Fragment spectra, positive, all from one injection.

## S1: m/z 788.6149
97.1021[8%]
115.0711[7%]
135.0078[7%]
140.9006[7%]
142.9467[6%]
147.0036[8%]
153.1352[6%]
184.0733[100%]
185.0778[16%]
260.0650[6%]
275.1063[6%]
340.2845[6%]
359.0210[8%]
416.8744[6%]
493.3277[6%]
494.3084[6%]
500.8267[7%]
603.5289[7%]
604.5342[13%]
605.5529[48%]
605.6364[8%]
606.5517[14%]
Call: phosphatidylcholine; PC 36:1; C44H86NO8P; [M+H]+. Observed at 7.9 min.
Annotated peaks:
- 97.1021: C7H13+
- 340.2845: C20H38NO3+
- 493.3277: C25H50O7P+

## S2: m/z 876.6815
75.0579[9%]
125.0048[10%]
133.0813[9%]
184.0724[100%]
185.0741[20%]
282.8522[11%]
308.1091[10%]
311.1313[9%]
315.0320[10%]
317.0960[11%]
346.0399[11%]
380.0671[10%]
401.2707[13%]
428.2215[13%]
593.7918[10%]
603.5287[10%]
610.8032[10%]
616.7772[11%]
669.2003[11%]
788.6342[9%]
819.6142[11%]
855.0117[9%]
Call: Level 3: PC O-44:6 | C52H94NO7P | [M+H]+. Observed at 7.9 min.
Annotated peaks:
- 819.6142: C48H86NO7P+•

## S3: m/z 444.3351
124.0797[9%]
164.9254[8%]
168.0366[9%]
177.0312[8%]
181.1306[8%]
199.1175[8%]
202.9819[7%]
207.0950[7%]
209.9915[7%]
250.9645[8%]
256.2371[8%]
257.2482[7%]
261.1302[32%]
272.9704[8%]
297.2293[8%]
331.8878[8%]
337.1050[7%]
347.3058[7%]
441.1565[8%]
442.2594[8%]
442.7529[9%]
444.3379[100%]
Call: Unknown. Observed at 7.9 min.

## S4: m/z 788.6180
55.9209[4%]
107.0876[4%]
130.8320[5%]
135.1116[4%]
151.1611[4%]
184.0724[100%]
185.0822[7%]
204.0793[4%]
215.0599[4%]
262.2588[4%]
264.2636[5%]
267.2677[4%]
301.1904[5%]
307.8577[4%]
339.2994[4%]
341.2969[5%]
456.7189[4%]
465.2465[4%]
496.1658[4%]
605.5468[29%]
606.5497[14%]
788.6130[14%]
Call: Level 3: PC 36:1 | C44H86NO8P | [M+H]+. Observed at 7.9 min.
Annotated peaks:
- 605.5468: C39H73O4+
- 788.6130: precursor

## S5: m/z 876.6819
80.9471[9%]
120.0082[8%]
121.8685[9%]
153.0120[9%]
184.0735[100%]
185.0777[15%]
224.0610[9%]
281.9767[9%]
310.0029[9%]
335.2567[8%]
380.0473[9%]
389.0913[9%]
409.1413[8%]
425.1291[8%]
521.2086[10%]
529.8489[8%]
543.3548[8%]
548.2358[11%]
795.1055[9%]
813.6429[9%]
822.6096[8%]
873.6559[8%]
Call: [M+H]+ of PC O-44:6, C52H94NO7P (rule-based lipid annotation). Observed at 8.2 min.
Annotated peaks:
- 335.2567: C21H35O3+

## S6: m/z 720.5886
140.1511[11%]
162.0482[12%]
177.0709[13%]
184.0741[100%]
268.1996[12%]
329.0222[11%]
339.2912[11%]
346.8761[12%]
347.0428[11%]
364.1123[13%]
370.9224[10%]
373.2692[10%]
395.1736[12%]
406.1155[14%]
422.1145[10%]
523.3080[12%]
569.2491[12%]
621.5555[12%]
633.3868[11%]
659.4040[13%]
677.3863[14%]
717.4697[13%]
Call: [M+H]+ of PC O-32:0, C40H82NO7P (rule-based lipid annotation). Observed at 8.3 min.
Annotated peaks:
- 177.0709: C14H9+
- 339.2912: C21H39O3+
- 621.5555: C36H78O5P+ loss of C4H5NO2

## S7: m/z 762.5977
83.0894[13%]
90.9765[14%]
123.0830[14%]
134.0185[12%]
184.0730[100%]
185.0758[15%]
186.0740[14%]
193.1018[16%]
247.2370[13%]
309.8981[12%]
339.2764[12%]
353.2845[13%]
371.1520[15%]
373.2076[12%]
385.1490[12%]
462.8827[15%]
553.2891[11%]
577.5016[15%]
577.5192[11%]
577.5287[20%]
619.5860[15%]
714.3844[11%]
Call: Level 3: PC 34:0 | C42H84NO8P | [M+H]+. Observed at 8.5 min.
Annotated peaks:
- 193.1018: C15H13+
- 353.2845: C25H37O+
- 577.5192: C37H69O4+
- 577.5287: C34H74O4P+

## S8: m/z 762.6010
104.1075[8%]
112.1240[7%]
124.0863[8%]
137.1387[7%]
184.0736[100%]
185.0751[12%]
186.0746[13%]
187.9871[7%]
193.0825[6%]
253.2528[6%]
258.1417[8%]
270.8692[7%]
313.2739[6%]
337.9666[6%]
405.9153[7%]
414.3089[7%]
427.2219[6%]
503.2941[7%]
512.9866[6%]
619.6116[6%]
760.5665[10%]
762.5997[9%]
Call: PC 34:0, C42H84NO8P, [M+H]+; phosphatidylcholine by its class-specific fragments. Observed at 9.0 min.
Annotated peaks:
- 104.1075: C5H14NO+
- 253.2528: C17H33O+
- 313.2739: C19H37O3+
- 762.5997: precursor

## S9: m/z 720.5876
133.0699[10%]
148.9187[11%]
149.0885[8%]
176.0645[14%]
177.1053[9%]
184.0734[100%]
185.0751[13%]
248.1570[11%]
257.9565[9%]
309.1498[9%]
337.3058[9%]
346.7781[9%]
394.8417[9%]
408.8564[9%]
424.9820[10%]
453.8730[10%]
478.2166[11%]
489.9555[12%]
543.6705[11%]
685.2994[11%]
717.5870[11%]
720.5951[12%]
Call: Lipid: PC O-32:0 (C40H82NO7P, [M+H]+). Observed at 9.0 min.

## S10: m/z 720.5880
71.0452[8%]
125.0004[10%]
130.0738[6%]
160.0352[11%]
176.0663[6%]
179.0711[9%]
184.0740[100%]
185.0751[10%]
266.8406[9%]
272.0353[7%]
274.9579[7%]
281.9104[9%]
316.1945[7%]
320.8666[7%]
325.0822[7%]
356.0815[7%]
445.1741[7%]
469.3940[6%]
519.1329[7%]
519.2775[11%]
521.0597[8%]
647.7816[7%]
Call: [M+H]+ of PC O-32:0, C40H82NO7P (rule-based lipid annotation). Observed at 9.0 min.
Annotated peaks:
- 125.0004: C2H6O4P+
- 179.0711: C10H11O3+

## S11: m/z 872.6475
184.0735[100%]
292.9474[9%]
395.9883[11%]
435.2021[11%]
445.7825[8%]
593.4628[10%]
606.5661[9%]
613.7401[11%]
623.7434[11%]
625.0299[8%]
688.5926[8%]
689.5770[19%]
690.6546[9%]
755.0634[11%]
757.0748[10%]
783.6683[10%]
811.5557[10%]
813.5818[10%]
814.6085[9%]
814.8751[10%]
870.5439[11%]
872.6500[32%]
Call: The ion is C50H92NNaO7P+. Likely class: Glycerophospholipids. This ion alone may not settle the call. Observed at 9.4 min.
Annotated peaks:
- 813.5818: C47H83NaO7P+ loss of C3H9N
- 872.6500: precursor

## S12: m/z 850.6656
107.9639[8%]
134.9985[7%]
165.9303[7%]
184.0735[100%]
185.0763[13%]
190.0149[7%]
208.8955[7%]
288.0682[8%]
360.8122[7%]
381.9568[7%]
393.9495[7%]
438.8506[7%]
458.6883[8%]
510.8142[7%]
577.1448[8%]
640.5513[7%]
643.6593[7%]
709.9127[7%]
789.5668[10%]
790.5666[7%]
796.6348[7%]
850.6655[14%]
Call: Lipid: PC O-42:5 (C50H92NO7P, [M+H]+). Sum composition; the individual chains are not resolved. Observed at 10.0 min.
Annotated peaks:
- 796.6348: C50H87NO4P+ loss of 3 H2O
- 850.6655: precursor

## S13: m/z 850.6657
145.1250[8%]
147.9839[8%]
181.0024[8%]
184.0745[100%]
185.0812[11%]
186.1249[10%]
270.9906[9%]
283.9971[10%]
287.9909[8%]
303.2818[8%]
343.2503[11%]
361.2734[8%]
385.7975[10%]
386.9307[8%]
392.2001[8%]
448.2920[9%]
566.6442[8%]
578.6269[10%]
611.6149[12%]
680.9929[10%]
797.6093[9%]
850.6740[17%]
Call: Lipid: PC O-42:5 (C50H92NO7P, [M+H]+). Observed at 10.0 min.
Annotated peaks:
- 185.0812: C9H13O4+
- 343.2503: C22H33NO2+•
- 361.2734: C23H37O3+
- 578.6269: C39H80NO+
- 611.6149: C43H79O+
- 850.6740: precursor

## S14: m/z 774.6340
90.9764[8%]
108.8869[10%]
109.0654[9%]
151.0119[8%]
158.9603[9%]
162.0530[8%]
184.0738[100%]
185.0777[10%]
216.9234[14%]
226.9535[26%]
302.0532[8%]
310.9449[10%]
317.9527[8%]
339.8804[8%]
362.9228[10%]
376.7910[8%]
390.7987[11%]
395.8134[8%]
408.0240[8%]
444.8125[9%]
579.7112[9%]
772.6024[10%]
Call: ether phosphatidylcholine; PC O-36:1; C44H88NO7P; [M+H]+. Observed at 13.1 min.
Annotated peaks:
- 109.0654: C7H9O+

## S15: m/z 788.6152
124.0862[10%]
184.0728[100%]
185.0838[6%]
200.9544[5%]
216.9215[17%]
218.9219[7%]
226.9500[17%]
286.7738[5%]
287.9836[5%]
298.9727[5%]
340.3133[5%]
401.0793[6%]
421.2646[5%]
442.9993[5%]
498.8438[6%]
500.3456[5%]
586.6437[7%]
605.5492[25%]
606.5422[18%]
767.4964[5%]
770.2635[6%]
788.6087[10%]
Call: Fragments are those of a phosphatidylcholine. Mass fits PC 36:1, C44H86NO8P, as [M+H]+. Only the total of carbons and double bonds is known. Observed at 13.2 min.
Annotated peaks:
- 605.5492: C39H73O4+
- 606.5422: C38H72NO4+
- 788.6087: precursor

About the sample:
Organism: Homo sapiens
Mass spectrometer: maXis
Method: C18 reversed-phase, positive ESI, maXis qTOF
Material: mouth rinse
Title: Cross Sectional CF Sputum Samples
Keywords: cystic fibrosis, sputum
Accession: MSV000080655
